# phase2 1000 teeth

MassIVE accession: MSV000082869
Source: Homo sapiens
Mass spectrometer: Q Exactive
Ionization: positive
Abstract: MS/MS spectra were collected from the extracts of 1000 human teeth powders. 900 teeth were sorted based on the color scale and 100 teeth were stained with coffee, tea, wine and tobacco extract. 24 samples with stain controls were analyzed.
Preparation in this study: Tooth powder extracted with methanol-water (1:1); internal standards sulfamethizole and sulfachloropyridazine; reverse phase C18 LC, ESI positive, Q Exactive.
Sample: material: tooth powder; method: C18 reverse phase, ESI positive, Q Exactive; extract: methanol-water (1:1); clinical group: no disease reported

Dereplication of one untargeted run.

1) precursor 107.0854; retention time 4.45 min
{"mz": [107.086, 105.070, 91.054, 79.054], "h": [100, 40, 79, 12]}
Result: Ion formula C8H11+; adduct and structure open.
Candidates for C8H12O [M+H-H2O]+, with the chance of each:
  2,5-dimethylcyclohexa-2,4-dien-1-ol, CC1=CC=C(C)C(O)C1, p=0.07
  1,5-dimethylcyclohexa-2,4-dien-1-ol, CC1=CC=CC(C)(O)C1, p=0.06
  1,4-dimethylcyclohexa-2,4-dien-1-ol, CC1=CCC(C)(O)C=C1, p=0.05
  something else, p=0.82
Peak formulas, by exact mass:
  79.054 = C6H7+ (C2H4 lost)
  91.054 = C7H7+ (CH4 lost)
  107.086 = precursor

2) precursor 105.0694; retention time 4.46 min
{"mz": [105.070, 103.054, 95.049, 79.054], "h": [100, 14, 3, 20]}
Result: Ion formula C8H9+; adduct and structure open.
Peak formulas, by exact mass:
  79.054 = C6H7+ (C2H2 lost)
  105.070 = precursor

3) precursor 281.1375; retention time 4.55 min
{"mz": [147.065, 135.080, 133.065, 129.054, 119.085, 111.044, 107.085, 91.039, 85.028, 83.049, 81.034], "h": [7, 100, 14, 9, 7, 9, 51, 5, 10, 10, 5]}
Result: Ion formula C15H21O5+; adduct and structure open.
Peak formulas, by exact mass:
  81.034 = C5H5O+
  83.049 = C5H7O+ (C10H14O4 lost)
  85.028 = C4H5O2+ (C11H16O3 lost)
  91.039 = C3H7O3+ (C12H14O2 lost)
  107.085 = C8H11+ (C7H10O5 lost)
  111.044 = C6H7O2+ (C9H14O3 lost)
  119.085 = C9H11+ (C6H10O5 lost)
  129.054 = C6H9O3+ (C9H12O2 lost)
  133.065 = C9H9O+ (C6H12O4 lost)
  135.080 = C9H11O+ (C6H10O4 lost)
  147.065 = C6H11O4+ (C9H10O lost)

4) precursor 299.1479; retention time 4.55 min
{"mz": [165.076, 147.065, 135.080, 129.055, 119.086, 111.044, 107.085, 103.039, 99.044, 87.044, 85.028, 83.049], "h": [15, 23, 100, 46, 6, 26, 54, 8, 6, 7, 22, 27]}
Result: Likely formula C15H22O6 ([M+H]+, ion C15H23O6+).
Candidates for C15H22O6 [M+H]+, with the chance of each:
  Cc1ccc(C2OCC(O)C(C(O)C(O)CO)O2)cc1C, p=0.11
  Cc1ccc(C2OC(CO)C(O)C(C(O)CO)O2)cc1C, p=0.08
  Cc1ccc(C2OCC(O)C(C(O)C(O)CO)O2)c(C)c1, p=0.06
  something else, p=0.75
Peak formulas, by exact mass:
  83.049 = C5H7O+
  85.028 = C4H5O2+
  87.044 = C4H7O2+
  99.044 = C5H7O2+
  103.039 = C4H7O3+ (C11H16O3 lost)
  107.085 = C8H11+ (C7H12O6 lost)
  111.044 = C6H7O2+ (C9H16O4 lost)
  119.086 = C9H11+ (C6H12O6 lost)
  129.055 = C6H9O3+ (C9H14O3 lost)
  135.080 = C9H11O+ (C6H12O5 lost)
  147.065 = C6H11O4+ (C9H12O2 lost)
  165.076 = C6H13O5+ (C9H10O lost)

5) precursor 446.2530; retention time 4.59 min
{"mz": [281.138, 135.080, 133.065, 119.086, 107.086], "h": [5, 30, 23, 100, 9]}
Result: Ion formula C25H36NO6+; adduct and structure open.
Peak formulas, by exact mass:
  107.086 = C8H11+
  119.086 = C9H11+
  133.065 = C9H9O+
  135.080 = C9H11O+
  281.138 = C15H21O5+ (C10H15NO lost)

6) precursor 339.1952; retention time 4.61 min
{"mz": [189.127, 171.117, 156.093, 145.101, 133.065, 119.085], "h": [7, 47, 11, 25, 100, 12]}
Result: Ion formula C22H27O3+; adduct and structure open. Likely class: Benzene and substituted derivatives.
Peak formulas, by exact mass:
  119.085 = C9H11+
  133.065 = C9H9O+
  145.101 = C11H13+ (C11H14O3 lost)
  156.093 = C12H12+•
  171.117 = C13H15+ (C9H12O3 lost)
  189.127 = C13H17O+ (C9H10O2 lost)

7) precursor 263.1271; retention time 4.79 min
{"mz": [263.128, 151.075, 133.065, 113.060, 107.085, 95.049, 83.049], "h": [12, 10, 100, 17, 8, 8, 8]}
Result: Ion formula C15H19O4+; adduct and structure open.
Peak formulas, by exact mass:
  83.049 = C5H7O+ (C10H12O3 lost)
  95.049 = C6H7O+ (C9H12O3 lost)
  107.085 = C8H11+ (C7H8O4 lost)
  113.060 = C6H9O2+ (C9H10O2 lost)
  133.065 = C9H9O+ (C6H10O3 lost)
  151.075 = C9H11O2+ (C6H8O2 lost)
  263.128 = precursor

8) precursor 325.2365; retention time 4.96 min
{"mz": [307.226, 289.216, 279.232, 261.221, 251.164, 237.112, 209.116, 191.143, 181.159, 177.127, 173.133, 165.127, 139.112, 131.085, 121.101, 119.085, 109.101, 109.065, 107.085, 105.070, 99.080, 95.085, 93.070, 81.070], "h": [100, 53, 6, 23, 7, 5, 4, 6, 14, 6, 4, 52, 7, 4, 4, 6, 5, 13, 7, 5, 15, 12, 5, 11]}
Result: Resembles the [M+H]+ spectrum of FA 18:2;O (m/z 297.2424); the precursor differs by +CO. 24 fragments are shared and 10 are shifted. Ion C19H33O4+, neutral C19H32O4. Treat the relationship as a lead only.
Peak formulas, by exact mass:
  81.070 = C6H9+
  93.070 = C7H9+
  95.085 = C7H11+
  99.080 = C6H11O+
  105.070 = C8H9+
  107.085 = C8H11+
  109.065 = C7H9O+
  109.101 = C8H13+
  119.085 = C9H11+
  121.101 = C9H13+
  131.085 = C10H11+ (C9H22O4 lost)
  139.112 = C9H15O+ (C10H18O3 lost)
  165.127 = C11H17O+ (C8H16O3 lost)
  173.133 = C13H17+ (C6H16O4 lost)
  177.127 = C12H17O+ (C7H16O3 lost)
  181.159 = C12H21O+ (C7H12O3 lost)
  191.143 = C13H19O+ (C6H14O3 lost)
  251.164 = C15H23O3+ (C4H10O lost)
  261.221 = C18H29O+ (CH2O2 + H2O lost)
  279.232 = C18H31O2+ (CH2O2 lost)
  289.216 = C19H29O2+ (2 H2O lost)
  307.226 = C19H31O3+ (H2O lost)

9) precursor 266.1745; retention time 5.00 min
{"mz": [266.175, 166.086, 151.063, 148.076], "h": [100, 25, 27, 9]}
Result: Likely formula C15H23NO3 ([M+H]+, ion C15H24NO3+). Likely class: Benzene and substituted derivatives.
Candidates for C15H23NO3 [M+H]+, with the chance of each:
  2-butoxyethyl 4-(dimethylamino)benzoate, CCCCOCCOC(=O)c1ccc(N(C)C)cc1, p=0.46
  6-hydroxyhexyl 4-(dimethylamino)benzoate, CN(C)c1ccc(C(=O)OCCCCCCO)cc1, p=0.23
  something else, p=0.31
Peak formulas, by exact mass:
  148.076 = C9H10NO+ (C6H14O2 lost)
  151.063 = C8H9NO2+•
  166.086 = C9H12NO2+ (C6H12O lost)
  266.175 = precursor

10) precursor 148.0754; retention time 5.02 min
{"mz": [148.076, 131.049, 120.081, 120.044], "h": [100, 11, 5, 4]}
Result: Ion formula C9H10NO+; adduct and structure open.
Candidates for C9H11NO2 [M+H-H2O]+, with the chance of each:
  Phenylalanine, NC(Cc1ccccc1)C(=O)O, p=0.30
  3-amino-3-phenylpropionic acid, NC(CC(=O)O)c1ccccc1, p=0.06
  something else, p=0.64
Peak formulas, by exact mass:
  120.044 = C7H6NO+ (C2H4 lost)
  120.081 = C8H10N+ (CO lost)
  131.049 = C9H7O+ (NH3 lost)
  148.076 = precursor

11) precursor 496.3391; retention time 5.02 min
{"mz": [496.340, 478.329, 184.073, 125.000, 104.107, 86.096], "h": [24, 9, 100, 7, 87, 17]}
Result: LPC 16:0, C24H50NO7P, [M+H]+; lysophosphatidylcholine by its class-specific fragments. Branching and the place of the chain on the backbone are not determined.
Peak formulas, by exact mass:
  86.096 = C5H12N+
  104.107 = C5H14NO+
  125.000 = C2H6O4P+
  184.073 = C5H15NO4P+
  478.329 = C24H49NO6P+ (H2O lost)
  496.340 = precursor

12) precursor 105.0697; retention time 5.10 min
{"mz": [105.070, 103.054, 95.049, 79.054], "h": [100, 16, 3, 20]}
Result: Ion formula C8H9+; adduct and structure open.
Peak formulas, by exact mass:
  79.054 = C6H7+ (C2H2 lost)
  105.070 = precursor

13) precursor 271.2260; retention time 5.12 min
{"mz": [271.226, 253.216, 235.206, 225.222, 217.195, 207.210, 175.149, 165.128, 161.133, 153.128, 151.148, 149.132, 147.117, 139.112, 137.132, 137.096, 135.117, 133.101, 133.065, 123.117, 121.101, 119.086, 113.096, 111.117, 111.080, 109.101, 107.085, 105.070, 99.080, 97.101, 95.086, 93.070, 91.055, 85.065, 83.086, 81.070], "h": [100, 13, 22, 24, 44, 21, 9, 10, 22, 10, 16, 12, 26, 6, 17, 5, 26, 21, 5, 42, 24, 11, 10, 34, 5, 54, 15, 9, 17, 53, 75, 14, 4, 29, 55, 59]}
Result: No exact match. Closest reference: 12-Hydroxy lauric acid, O=C(O)CCCCCCCCCCCO ([M+H]+ 217.1798), shifted by +54.0470 (+C4H6). (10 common, 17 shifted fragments) Likely C16H30O3, observed as [M+H]+. The scaffold is a hypothesis.
Peak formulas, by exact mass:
  81.070 = C6H9+ (C10H22O3 lost)
  83.086 = C6H11+ (C10H20O3 lost)
  85.065 = C5H9O+ (C11H22O2 lost)
  93.070 = C7H9+ (C9H22O3 lost)
  95.086 = C7H11+ (C9H20O3 lost)
  97.101 = C7H13+ (C9H18O3 lost)
  99.080 = C6H11O+ (C10H20O2 lost)
  107.085 = C8H11+ (C8H20O3 lost)
  109.101 = C8H13+ (C8H18O3 lost)
  111.080 = C7H11O+ (C9H20O2 lost)
  111.117 = C8H15+ (C8H16O3 lost)
  113.096 = C7H13O+ (C9H18O2 lost)
  121.101 = C9H13+ (C7H18O3 lost)
  123.117 = C9H15+ (C7H16O3 lost)
  133.101 = C10H13+ (C6H18O3 lost)
  135.117 = C10H15+ (C6H16O3 lost)
  137.096 = C9H13O+ (C7H18O2 lost)
  137.132 = C10H17+ (C6H14O3 lost)
  139.112 = C9H15O+ (C7H16O2 lost)
  147.117 = C11H15+ (C5H16O3 lost)
  149.132 = C11H17+ (C5H14O3 lost)
  151.148 = C11H19+ (C5H12O3 lost)
  153.128 = C10H17O+ (C6H14O2 lost)
  175.149 = C13H19+ (C3H12O3 lost)
  217.195 = C16H25+ (3 H2O lost)
  235.206 = C16H27O+ (2 H2O lost)
  253.216 = C16H29O2+ (H2O lost)
  271.226 = precursor

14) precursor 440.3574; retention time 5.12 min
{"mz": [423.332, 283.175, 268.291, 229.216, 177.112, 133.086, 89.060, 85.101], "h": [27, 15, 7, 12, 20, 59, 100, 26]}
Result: Likely formula C22H46O7 ([M+NH4]+, ion C22H50NO7+). Likely class: Organooxygen compounds.
Candidates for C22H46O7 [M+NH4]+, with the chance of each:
  CCCCCCCCCCOCCOCCOCCOCCOCCOCCO, p=0.45
  CC(C)CCCCCCCOCCOCCOCCOCCOCCOCCO, p=0.06
  something else, p=0.49
Peak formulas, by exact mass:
  85.101 = C6H13+
  89.060 = C4H9O2+
  133.086 = C6H13O3+
  177.112 = C8H17O4+
  229.216 = C14H29O2+
  283.175 = C12H27O7+ (C10H23N lost)
  423.332 = C22H47O7+ (NH3 lost)

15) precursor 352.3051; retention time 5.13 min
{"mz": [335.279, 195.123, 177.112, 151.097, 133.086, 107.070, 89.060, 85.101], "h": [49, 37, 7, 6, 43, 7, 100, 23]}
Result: Likely formula C18H38O5 ([M+NH4]+, ion C18H42NO5+). Likely class: Organooxygen compounds.
Candidates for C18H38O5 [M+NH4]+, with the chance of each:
  2-[2-[2-(2-decoxyethoxy)ethoxy]ethoxy]ethanol, CCCCCCCCCCOCCOCCOCCOCCO, p=0.37
  2-[2-[2-[2-(8-methylnonoxy)ethoxy]ethoxy]ethoxy]ethanol, CC(C)CCCCCCCOCCOCCOCCOCCO, p=0.05
  something else, p=0.58
Peak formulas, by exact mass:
  85.101 = C6H13+
  107.070 = C4H11O3+
  151.097 = C6H15O4+
  195.123 = C8H19O5+ (C10H23N lost)
  335.279 = C18H39O5+ (NH3 lost)

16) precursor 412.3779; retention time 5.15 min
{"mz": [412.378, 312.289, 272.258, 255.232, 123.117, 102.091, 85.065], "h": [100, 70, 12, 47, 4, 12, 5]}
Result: Likely formula C25H49NO3 ([M+H]+, ion C25H50NO3+). Likely class: Fatty Acyls.
Candidates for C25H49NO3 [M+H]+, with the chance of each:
  CCCCCCCCCCCCCC(=O)OCCN1C(C)(C)CC(O)CC1(C)C (in silico), p=0.18
  something else, p=0.82
Peak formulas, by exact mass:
  85.065 = C5H9O+
  102.091 = C5H12NO+
  123.117 = C9H15+
  255.232 = C16H31O2+ (C9H19NO lost)
  272.258 = C16H34NO2+ (C9H16O lost)
  312.289 = C19H38NO2+ (C6H12O lost)
  412.378 = precursor

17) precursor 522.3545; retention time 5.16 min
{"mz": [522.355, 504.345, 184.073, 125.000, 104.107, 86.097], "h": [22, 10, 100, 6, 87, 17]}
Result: LPC 18:1, C26H52NO7P, [M+H]+; lysophosphatidylcholine by its class-specific fragments. The chain is known only by its carbons and double bonds.
Peak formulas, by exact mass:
  86.097 = C5H12N+
  104.107 = C5H14NO+
  125.000 = C2H6O4P+
  184.073 = C5H15NO4P+
  504.345 = C26H51NO6P+ (H2O lost)
  522.355 = precursor

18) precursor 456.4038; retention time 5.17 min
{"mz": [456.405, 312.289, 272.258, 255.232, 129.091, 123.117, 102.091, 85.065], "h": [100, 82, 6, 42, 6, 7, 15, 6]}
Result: Ion formula C27H54NO4+; adduct and structure open.
Peak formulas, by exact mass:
  85.065 = C5H9O+
  102.091 = C5H12NO+
  123.117 = C9H15+
  129.091 = C7H13O2+
  255.232 = C16H31O2+
  272.258 = C16H34NO2+ (C11H20O2 lost)
  312.289 = C19H38NO2+ (C8H16O2 lost)
  456.405 = precursor
